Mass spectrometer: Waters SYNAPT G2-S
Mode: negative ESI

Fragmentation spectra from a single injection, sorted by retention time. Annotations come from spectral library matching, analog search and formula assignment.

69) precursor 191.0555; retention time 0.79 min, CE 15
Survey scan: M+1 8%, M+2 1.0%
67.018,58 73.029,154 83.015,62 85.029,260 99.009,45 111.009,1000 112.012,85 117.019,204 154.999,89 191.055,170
Ion formula C7H11O6-; adduct and structure open. (p = 0.93).
Fragment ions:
67.018 = C4H3O- (loss of C3H8O5)
73.029 = C3H5O2- (loss of C4H6O4)
83.015 = C4H3O2- (loss of C3H8O4)
85.029 = C4H5O2- (loss of C3H6O4)
99.009 = C4H3O3- (loss of C3H8O3)
111.009 = C5H3O3- (loss of C2H8O3)
117.019 = C4H5O4- (loss of C3H6O2)
191.055 = C7H11O6- (precursor)

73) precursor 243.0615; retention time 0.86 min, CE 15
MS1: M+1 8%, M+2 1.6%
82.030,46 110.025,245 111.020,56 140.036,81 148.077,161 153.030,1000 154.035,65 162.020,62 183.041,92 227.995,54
[M-H]- of C9H12N2O6. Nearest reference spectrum Pseudouridine, O=c1[nH]cc(C2OC(CO)C(O)C2O)c(=O)[nH]1; the fit is partial, so an isomer is as likely. Belongs to Nucleosides, nucleotides, and analogues / Nucleoside and nucleotide analogues.
Fragment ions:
110.025 = C5H4NO2- (loss of C4H7NO4)
111.020 = C4H3N2O2- (loss of C5H8O4)
140.036 = C6H6NO3- (loss of C3H5NO3)
153.030 = C6H5N2O3- (loss of C3H6O3)
183.041 = C7H7N2O4- (loss of C2H4O2)

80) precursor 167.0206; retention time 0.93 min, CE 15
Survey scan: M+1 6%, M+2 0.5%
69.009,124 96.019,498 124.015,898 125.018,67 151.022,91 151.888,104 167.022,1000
Uric acid, O=c1[nH]c(=O)c2[nH]c(O)nc2[nH]1; C5H4N4O3, [M-H]-. No standard was run. Likely class: Imidazopyrimidines. (p = 0.92).
Ranked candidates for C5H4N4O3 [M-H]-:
Uric acid, O=c1[nH]c(=O)c2[nH]c(O)nc2[nH]1, p=0.92
other, p=0.08
Fragment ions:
69.009 = C2HN2O- (loss of C3H2N2O2)
96.019 = C3H2N3O- (loss of C2HNO2)
124.015 = C4H2N3O2- (loss of HNCO)
167.022 = C5H3N4O3- (precursor)

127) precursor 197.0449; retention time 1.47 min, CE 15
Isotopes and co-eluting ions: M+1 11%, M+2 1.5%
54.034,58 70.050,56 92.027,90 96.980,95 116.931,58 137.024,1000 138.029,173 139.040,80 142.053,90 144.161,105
Ion formula C9H9O5-; adduct and structure open. (p = 0.99).
Fragment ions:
137.024 = C7H5O3- (loss of C2H4O2)
139.040 = C7H7O3- (loss of C2H2O2)

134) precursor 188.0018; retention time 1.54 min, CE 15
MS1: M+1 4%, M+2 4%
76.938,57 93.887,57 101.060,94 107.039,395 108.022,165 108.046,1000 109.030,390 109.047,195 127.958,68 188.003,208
Likely formula C6H7NO4S ([M-H]-, ion C6H6NO4S-). (p = 0.96).
Ranked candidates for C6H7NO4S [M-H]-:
2-aminophenol-4-sulfonic acid, Nc1cc(S(=O)(=O)O)ccc1O, p=0.07
Cc1ccc(OS(=O)(=O)O)cn1 (in silico), p=0.03
other, p=0.90
Fragment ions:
108.046 = C6H6NO- (loss of SO3)
109.030 = C6H5O2- (loss of HNO2S)
188.003 = C6H6NO4S- (precursor)

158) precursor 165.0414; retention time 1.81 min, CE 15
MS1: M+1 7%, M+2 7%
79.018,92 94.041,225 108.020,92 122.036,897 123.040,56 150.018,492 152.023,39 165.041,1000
Ion formula C6H5N4O2-; adduct and structure open. (p = 0.98).
Fragment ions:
94.041 = C4H4N3- (loss of C2HNO2)
108.020 = C4H2N3O- (loss of C2H3NO)
122.036 = C5H4N3O- (loss of HNCO)
165.041 = C6H5N4O2- (precursor)

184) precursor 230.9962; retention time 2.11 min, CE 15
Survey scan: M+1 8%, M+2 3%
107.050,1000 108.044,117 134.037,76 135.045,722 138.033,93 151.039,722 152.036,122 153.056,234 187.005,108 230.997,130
Likely formula C8H8O6S ([M-H]-, ion C8H7O6S-). (p = 0.99).
Fragment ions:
107.050 = C7H7O- (loss of CO5S)
135.045 = C8H7O2- (loss of O4S)
151.039 = C8H7O3- (loss of SO3)
187.005 = C7H7O4S- (loss of CO2)
230.997 = C8H7O6S- (precursor)

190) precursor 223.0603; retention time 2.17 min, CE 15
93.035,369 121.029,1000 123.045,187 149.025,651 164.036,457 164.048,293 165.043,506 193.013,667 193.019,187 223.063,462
Ion formula C11H11O5-; adduct and structure open. (p = 1.00).
Fragment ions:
93.035 = C6H5O- (loss of C5H6O4)
121.029 = C7H5O2- (loss of C4H6O3)
123.045 = C7H7O2- (loss of C4H4O3)
149.025 = C8H5O3- (loss of C3H6O2)
193.013 = C9H5O5- (loss of C2H6)
223.063 = C11H11O5- (precursor)

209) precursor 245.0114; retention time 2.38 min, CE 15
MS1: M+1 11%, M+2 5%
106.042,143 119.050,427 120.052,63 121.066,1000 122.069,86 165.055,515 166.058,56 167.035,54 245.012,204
C9H10O6S, seen as [M-H]-. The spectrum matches 3-(3-Hydroxyphenyl)propionic acid sulfate, C(CC(=O)O)c1cccc(OS(=O)(=O)O)c1 (MSI level 2). No standard was run, so an isomer is possible.
Fragment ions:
119.050 = C8H7O- (loss of CH2O5S)
121.066 = C8H9O- (loss of CO5S)
165.055 = C9H9O3- (*Oc1cccc(CCC(=O)O)c1)
245.012 = C9H9O6S- (precursor)

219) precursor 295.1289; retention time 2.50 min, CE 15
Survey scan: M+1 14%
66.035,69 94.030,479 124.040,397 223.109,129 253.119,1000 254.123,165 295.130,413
Likely formula C14H20N2O5 ([M-H]-, ion C14H19N2O5-). Likely class: Carboxylic acids and derivatives. (p = 0.99).
Ranked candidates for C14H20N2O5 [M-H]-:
CC(=O)NC(CCCCn1c(C=O)ccc1CO)C(=O)O (in silico), p=0.19
other, p=0.81
Fragment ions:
66.035 = C4H4N-
94.030 = C5H4NO-
124.040 = C6H6NO2- (loss of C8H13NO3)
223.109 = C11H15N2O3- (loss of C3H4O2)
253.119 = C12H17N2O4- (loss of C2H2O)
295.130 = C14H19N2O5- (precursor)

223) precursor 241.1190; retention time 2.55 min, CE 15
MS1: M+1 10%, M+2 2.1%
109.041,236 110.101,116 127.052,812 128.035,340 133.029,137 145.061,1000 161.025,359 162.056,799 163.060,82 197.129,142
Likely formula C11H18N2O4 ([M-H]-, ion C11H17N2O4-). Likely class: Carboxylic acids and derivatives. (p = 0.94).
Ranked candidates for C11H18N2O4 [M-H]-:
CCC=CCC(=O)NC(CCC(N)=O)C(=O)O (in silico), p=0.12
other, p=0.88
Fragment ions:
109.041 = C5H5N2O- (loss of C6H12O3)
127.052 = C5H7N2O2- (loss of C6H10O2)
128.035 = C5H6NO3- (loss of C6H11NO)
133.029 = C8H5O2- (loss of C3H12N2O2)
145.061 = C5H9N2O3- (loss of C6H8O)
162.056 = C9H8NO2- (loss of C2H9NO2)
197.129 = C10H17N2O2- (loss of CO2)

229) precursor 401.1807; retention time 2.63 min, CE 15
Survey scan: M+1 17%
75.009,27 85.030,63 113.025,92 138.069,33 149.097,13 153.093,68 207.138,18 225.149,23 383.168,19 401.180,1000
Likely formula C19H30O9 ([M-H]-, ion C19H29O9-). (p = 0.96).
Fragment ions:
75.009 = C2H3O3-
85.030 = C4H5O2-
113.025 = C5H5O3-
149.097 = C10H13O-
153.093 = C9H13O2-
207.138 = C13H19O2- (loss of C6H10O7)
225.149 = C13H21O3- (loss of C6H8O6)
383.168 = C19H27O8- (loss of H2O)
401.180 = C19H29O9- (precursor)

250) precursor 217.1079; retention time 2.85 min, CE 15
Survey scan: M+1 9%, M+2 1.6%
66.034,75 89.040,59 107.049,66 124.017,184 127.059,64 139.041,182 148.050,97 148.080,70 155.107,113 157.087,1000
Ion formula C10H17O5-; adduct and structure open. (p = 0.99).
Fragment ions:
89.040 = C7H5- (loss of C3H12O5)
107.049 = C7H7O- (loss of C3H10O4)
155.107 = C9H15O2- (loss of CH2O3)
157.087 = C8H13O3- (loss of C2H4O2)

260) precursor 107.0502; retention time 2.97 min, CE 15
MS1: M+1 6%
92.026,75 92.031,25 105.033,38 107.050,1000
Ion formula C7H7O-; adduct and structure open. (p = 1.00)

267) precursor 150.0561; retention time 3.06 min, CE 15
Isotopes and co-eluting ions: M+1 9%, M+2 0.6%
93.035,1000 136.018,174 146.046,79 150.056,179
Likely formula C8H9NO2 ([M-H]-, ion C8H8NO2-). (p = 0.92).
Fragment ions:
93.035 = C6H5O- (loss of C2H3NO)
150.056 = C8H8NO2- (precursor)

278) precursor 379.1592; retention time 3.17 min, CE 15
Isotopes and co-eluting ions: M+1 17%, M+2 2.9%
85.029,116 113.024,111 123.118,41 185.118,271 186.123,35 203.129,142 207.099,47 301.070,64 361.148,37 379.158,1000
Likely formula C16H28O10 ([M-H]-, ion C16H27O10-). (p = 0.91).
Fragment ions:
85.029 = C4H5O2-
113.024 = C5H5O3-
123.118 = C9H15-
185.118 = C10H17O3- (loss of C6H10O7)
203.129 = C10H19O4- (loss of C6H8O6)
361.148 = C16H25O9- (loss of H2O)
379.158 = C16H27O10- (precursor)

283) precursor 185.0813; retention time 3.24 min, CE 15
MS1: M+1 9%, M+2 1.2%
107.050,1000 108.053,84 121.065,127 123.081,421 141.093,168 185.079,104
Likely formula C9H14O4 ([M-H]-, ion C9H13O4-). (p = 0.93).
Ranked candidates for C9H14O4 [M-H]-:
1,1-Cyclopentanediacetic acid, O=C(O)CC1(CC(=O)O)CCCC1, p=0.06
2-[3-(carboxymethyl)cyclopentyl]acetic acid, O=C(O)CC1CCC(CC(=O)O)C1, p=0.04
other, p=0.90
Fragment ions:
107.050 = C7H7O- (loss of C2H6O3)
121.065 = C8H9O- (loss of CH2O2 + H2O)
123.081 = C8H11O- (loss of CH2O3)
141.093 = C8H13O2- (loss of CO2)
185.079 = C9H13O4- (precursor)

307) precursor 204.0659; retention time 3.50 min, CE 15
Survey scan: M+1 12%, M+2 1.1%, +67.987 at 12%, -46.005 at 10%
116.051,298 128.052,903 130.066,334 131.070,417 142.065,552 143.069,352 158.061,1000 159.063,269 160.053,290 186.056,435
Ion formula C11H10NO3-; adduct and structure open. (p = 1.00).
Fragment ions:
116.051 = C8H6N- (loss of C3H4O3)
130.066 = C9H8N- (loss of C2H2O3)
142.065 = C10H8N- (loss of CH2O3)
158.061 = C10H8NO- (loss of CH2O2)
186.056 = C11H8NO2- (loss of H2O)

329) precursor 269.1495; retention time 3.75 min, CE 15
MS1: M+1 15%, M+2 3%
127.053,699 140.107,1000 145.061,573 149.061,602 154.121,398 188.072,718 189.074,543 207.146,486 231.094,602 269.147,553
No annotation.

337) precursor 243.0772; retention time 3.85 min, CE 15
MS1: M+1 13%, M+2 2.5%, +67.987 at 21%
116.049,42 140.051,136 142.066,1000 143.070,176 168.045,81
Likely formula C13H12N2O3 ([M-H]-, ion C13H11N2O3-). (p = 0.97).
Ranked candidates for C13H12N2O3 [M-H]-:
Indolyl-3-acryloylglycine, O=C(O)CNC(=O)C=Cc1c[nH]c2ccccc12, p=0.30
2-[3-(1H-indol-2-yl)prop-2-enoylamino]acetic acid, O=C(O)CNC(=O)C=Cc1cc2ccccc2[nH]1, p=0.28
other, p=0.42
Fragment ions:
116.049 = C8H6N- (loss of C5H5NO3)
140.051 = C10H6N- (loss of C3H5NO3)
142.066 = C10H8N- (loss of C3H3NO3)
168.045 = C11H6NO- (loss of C2H5NO2)

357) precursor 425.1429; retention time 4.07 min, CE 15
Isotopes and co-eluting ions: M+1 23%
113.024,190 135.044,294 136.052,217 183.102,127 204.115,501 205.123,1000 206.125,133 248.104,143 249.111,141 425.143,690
Likely formula C20H26O10 ([M-H]-, ion C20H25O10-). Likely class: Organooxygen compounds. (p = 0.95).
Ranked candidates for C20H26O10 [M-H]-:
delta-CEHC glucuronide, Cc1cc(OC2OC(C(=O)O)C(O)C(O)C2O)cc2c1OC(C)(CCC(=O)O)CC2, p=0.43
CC(=CCC(=O)O)CCc1cc(O)c(C)cc1OC1OC(C(=O)O)C(O)C(O)C1O (in silico), p=0.04
other, p=0.53
Fragment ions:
113.024 = C5H5O3-
135.044 = C8H7O2-
183.102 = C10H15O3-
205.123 = C13H17O2-
425.143 = C20H25O10- (precursor)

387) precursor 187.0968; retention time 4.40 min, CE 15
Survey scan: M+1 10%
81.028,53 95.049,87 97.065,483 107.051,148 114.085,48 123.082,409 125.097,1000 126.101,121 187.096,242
Level 2: Azelaic acid | C9H16O4 | [M-H]- | C(CCCCC(=O)O)CCC(=O)O Shorthand FA 9:1;O2. Stereochemistry is not determined.
Fragment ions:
97.065 = C6H9O- (loss of C3H6O3)
123.082 = C8H11O- (loss of CH2O2 + H2O)
125.097 = C8H13O- (loss of CH2O3)
187.096 = C9H15O4- (precursor)

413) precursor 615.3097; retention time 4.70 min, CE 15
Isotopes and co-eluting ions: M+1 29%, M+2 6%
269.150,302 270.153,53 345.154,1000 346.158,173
Ion formula C29H47N2O12-; adduct and structure open. Likely class: Carboxylic acids and derivatives. (p = 0.96).
Fragment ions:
269.150 = C13H21N2O4-

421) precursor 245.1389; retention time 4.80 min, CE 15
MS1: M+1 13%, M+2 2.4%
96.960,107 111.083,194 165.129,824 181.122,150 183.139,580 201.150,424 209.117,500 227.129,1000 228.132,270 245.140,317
Ion formula C12H21O5-; adduct and structure open. (p = 1.00).
Fragment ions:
165.129 = C11H17O- (loss of CH4O4)
181.122 = C11H17O2- (loss of CH2O2 + H2O)
183.139 = C11H19O2- (loss of CH2O3)
201.150 = C11H21O3- (loss of CO2)
209.117 = C12H17O3- (loss of 2 H2O)
227.129 = C12H19O4- (loss of H2O)
245.140 = C12H21O5- (precursor)

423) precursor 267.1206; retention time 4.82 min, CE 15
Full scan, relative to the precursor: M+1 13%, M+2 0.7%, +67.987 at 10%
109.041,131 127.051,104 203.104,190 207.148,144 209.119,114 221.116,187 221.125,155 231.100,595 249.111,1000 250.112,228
Ion formula C12H20NaO5-; adduct and structure open. This ion alone may not settle the call. (p = 0.97).
Fragment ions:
203.104 = C11H16NaO2- (loss of CH2O2 + H2O)
209.119 = C12H17O3- (loss of H3NaO2)
221.116 = C11H18NaO3- (loss of CH2O2)
249.111 = C12H18NaO4- (loss of H2O)

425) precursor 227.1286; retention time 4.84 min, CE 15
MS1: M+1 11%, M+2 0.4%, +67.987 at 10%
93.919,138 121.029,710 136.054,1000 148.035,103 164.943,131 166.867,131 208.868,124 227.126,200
Ion formula C12H19O4-; adduct and structure open. (p = 0.99).
Fragment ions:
121.029 = C7H5O2- (loss of C5H14O2)

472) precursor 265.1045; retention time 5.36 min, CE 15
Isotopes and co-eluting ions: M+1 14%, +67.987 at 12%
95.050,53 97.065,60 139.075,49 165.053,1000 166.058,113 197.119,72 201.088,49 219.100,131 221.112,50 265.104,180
Ion formula C12H18NaO5-; adduct and structure open. This ion alone may not settle the call. (p = 0.98).
Fragment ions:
95.050 = C6H7O- (loss of C6H11NaO4)
97.065 = C6H9O- (loss of C6H9NaO4)
139.075 = C6H12NaO2- (loss of C6H6O3)
165.053 = C7H10NaO3- (loss of C5H8O2)
197.119 = C11H17O3- (loss of CHNaO2)
219.100 = C11H16NaO3- (loss of CH2O2)
265.104 = C12H18NaO5- (precursor)

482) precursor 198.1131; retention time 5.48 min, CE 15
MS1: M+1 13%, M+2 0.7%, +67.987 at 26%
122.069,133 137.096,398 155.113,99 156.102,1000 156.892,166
Likely formula C10H17NO3 ([M-H]-, ion C10H16NO3-). (p = 0.90).
Fragment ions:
137.096 = C9H13O- (loss of CH3NO2)
156.102 = C8H14NO2- (loss of C2H2O)

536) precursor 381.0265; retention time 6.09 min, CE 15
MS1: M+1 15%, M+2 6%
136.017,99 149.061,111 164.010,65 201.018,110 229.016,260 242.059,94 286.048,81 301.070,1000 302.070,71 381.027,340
Likely formula C16H14O9S ([M-H]-, ion C16H13O9S-). (p = 0.97).
Ranked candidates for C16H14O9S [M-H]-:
hesperetin 3'-O-sulfate, COc1ccc(C2CC(=O)c3c(O)cc(O)cc3O2)cc1OS(=O)(=O)O, p=0.11
COc1cc(C2CC(=O)c3c(O)cc(O)cc3O2)ccc1OS(=O)(=O)O (in silico), p=0.03
other, p=0.86
Fragment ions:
149.061 = C9H9O2-
229.016 = C9H9O5S- (loss of C7H4O4)
301.070 = C16H13O6- (loss of SO3)
381.027 = C16H13O9S- (precursor)

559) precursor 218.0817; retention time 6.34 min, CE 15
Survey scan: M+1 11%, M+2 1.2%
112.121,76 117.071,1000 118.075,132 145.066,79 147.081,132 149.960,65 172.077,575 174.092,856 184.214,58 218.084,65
Ion formula C12H12NO3-; adduct and structure open. Likely class: Carboxylic acids and derivatives. (p = 1.00).
Fragment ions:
117.071 = C9H9- (loss of C3H3NO3)
145.066 = C10H9O- (loss of C2H3NO2)
147.081 = C10H11O- (loss of C2HNO2)
172.077 = C11H10NO- (loss of CH2O2)
174.092 = C11H12NO- (loss of CO2)
218.084 = C12H12NO3- (precursor)

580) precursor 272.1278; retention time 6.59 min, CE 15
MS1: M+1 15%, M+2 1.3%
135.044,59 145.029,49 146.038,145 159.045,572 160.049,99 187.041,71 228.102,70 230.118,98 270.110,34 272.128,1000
Likely formula C16H19NO3 ([M-H]-, ion C16H18NO3-). (p = 0.96).
Ranked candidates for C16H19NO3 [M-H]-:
O=C(C=CC=Cc1ccc(O)c(O)c1)N1CCCCC1, p=0.27
other, p=0.73
Fragment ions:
135.044 = C8H7O2- (loss of C8H11NO)
145.029 = C9H5O2- (loss of C7H13NO)
159.045 = C10H7O2- (loss of C6H11NO)
187.041 = C11H7O3- (loss of C5H11N)
228.102 = C14H14NO2- (loss of C2H4O)
230.118 = C14H16NO2- (loss of C2H2O)
272.128 = C16H18NO3- (precursor)

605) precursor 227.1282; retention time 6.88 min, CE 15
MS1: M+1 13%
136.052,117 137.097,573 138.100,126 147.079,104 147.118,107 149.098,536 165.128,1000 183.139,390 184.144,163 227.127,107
Ion formula C12H19O4-; adduct and structure open. (p = 0.98).
Fragment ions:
137.097 = C9H13O- (loss of C3H6O3)
147.118 = C11H15- (loss of CH4O4)
149.098 = C10H13O- (loss of C2H6O3)
165.128 = C11H17O- (loss of CH2O3)
183.139 = C11H19O2- (loss of CO2)
227.127 = C12H19O4- (precursor)

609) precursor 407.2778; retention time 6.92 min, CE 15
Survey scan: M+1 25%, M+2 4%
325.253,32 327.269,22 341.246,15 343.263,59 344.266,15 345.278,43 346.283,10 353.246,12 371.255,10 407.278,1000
Ion formula C24H39O5-; adduct and structure open. Likely class: Steroids and steroid derivatives. (p = 0.98).
Fragment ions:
325.253 = C23H33O- (loss of CH6O4)
327.269 = C23H35O- (loss of CH4O4)
341.246 = C23H33O2- (loss of CH6O3)
343.263 = C23H35O2- (loss of CH2O2 + H2O)
345.278 = C23H37O2- (loss of CH2O3)
353.246 = C24H33O2- (loss of 3 H2O)
407.278 = C24H39O5- (precursor)

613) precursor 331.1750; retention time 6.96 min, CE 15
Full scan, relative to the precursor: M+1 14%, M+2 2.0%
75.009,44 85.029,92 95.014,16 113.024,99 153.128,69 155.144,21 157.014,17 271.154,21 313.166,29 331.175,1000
Ion formula C16H27O7-; adduct and structure open. (p = 0.99).
Fragment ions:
75.009 = C2H3O3-
85.029 = C4H5O2-
95.014 = C5H3O2-
113.024 = C5H5O3-
153.128 = C10H17O- (loss of C6H10O6)
155.144 = C10H19O- (loss of C6H8O6)
157.014 = C6H5O5- (loss of C10H22O2)
271.154 = C14H23O5- (loss of C2H4O2)
313.166 = C16H25O6- (loss of H2O)
331.175 = C16H27O7- (precursor)

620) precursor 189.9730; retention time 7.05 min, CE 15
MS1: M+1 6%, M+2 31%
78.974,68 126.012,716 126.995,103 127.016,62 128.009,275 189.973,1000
Likely formula C6H6ClNO2S ([M-H]-, ion C6H5ClNO2S-). Likely class: Benzene and substituted derivatives. (p = 0.99).
Ranked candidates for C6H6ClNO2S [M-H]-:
4-Chlorobenzenesulfonamide, NS(=O)(=O)c1ccc(Cl)cc1, p=0.17
other, p=0.83
Fragment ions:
126.012 = C6H5ClN- (loss of O2S)
126.995 = C6H4ClO- (loss of HNOS)
189.973 = C6H5ClNO2S- (precursor)

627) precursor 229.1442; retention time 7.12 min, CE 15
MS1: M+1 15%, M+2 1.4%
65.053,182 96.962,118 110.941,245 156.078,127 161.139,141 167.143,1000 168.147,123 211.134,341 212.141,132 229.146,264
Likely formula C12H22O4 ([M-H]-, ion C12H21O4-). Likely class: Fatty Acyls. (p = 0.96).
Ranked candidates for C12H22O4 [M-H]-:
Dodecanedioic acid, O=C(O)CCCCCCCCCCC(=O)O, p=0.43
other, p=0.57
Fragment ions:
167.143 = C11H19O- (loss of CH2O3)
211.134 = C12H19O3- (loss of H2O)
229.146 = C12H21O4- (precursor)

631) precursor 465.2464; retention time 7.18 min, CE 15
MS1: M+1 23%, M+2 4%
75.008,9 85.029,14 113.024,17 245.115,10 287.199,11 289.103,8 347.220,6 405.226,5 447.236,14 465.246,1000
Ion formula C25H37O8-; adduct and structure open. Likely class: Steroids and steroid derivatives. (p = 0.99).
Fragment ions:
75.008 = C2H3O3-
85.029 = C4H5O2-
113.024 = C5H5O3-
287.199 = C19H27O2- (loss of C6H10O6)
347.220 = C21H31O4- (loss of C4H6O4)
405.226 = C23H33O6- (loss of C2H4O2)
447.236 = C25H35O7- (loss of H2O)
465.246 = C25H37O8- (precursor)
